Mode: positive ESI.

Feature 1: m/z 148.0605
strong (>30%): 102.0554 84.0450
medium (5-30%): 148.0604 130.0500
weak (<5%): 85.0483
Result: [M+H]+, C5H9NO4, NC(CCC(=O)O)C(=O)O, glutamic acid [level 2]. Class: Organic acids and derivatives / Carboxylic acids and derivatives. Eluted at 36 s.
Fragment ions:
84.0450 C4H6NO+ (loss of CH2O2 + H2O)
102.0554 C4H8NO2+ (loss of CH2O2)
130.0500 C5H8NO3+ (loss of H2O)
148.0604 precursor

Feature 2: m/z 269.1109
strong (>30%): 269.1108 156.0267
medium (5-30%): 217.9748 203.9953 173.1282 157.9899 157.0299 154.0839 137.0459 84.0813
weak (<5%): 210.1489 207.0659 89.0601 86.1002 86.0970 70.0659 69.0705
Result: Likely formula C10H18N2O5 ([M+Na]+, ion C10H18N2NaO5+). Class: Carboxylic acids and derivatives. Another ion of the same compound would help confirm this. Eluted at 40 s.
Fragment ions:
69.0705 C5H9+
70.0659 C4H8N+
84.0813 C5H10N+
86.0970 C5H12N+
89.0601 C4H9O2+
154.0839 C6H13NNaO2+
156.0267 C4H7NNaO4+
173.1282 C8H17N2O2+ (loss of C2HNaO3)
269.1108 precursor

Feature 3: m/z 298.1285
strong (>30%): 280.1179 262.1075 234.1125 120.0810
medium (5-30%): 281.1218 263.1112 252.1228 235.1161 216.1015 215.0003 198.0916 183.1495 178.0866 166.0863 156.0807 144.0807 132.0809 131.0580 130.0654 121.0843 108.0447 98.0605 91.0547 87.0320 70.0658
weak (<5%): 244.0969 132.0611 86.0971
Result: Likely formula C14H19NO6 ([M+H]+, ion C14H20NO6+). Class: Carboxylic acids and derivatives. Eluted at 44 s.
Fragment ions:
70.0658 C4H8N+
86.0971 C5H12N+
91.0547 C7H7+
98.0605 C5H8NO+
108.0447 C6H6NO+
120.0810 C8H10N+
130.0654 C9H8N+
132.0809 C9H10N+
144.0807 C10H10N+
156.0807 C11H10N+
166.0863 C9H12NO2+
178.0866 C10H12NO2+
198.0916 C13H12NO+
216.1015 C13H14NO2+ (loss of CH6O4)
234.1125 C13H16NO3+ (loss of CH2O2 + H2O)
244.0969 C14H14NO3+ (loss of 3 H2O)
252.1228 C13H18NO4+ (loss of CH2O2)
262.1075 C14H16NO4+ (loss of 2 H2O)
280.1179 C14H18NO5+ (loss of H2O)
Candidates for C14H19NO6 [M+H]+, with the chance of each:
0.24 O=C(O)C(Cc1ccccc1)NCC1(O)OCC(O)C1O
0.19 O=C(O)C(Cc1ccccc1)NCC(=O)C(O)C(O)CO
0.57 not listed

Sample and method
Organism: Homo sapiens
MS platform: Q Exactive
Study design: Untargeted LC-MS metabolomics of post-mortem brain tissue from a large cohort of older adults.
Material: brain tissue
Study: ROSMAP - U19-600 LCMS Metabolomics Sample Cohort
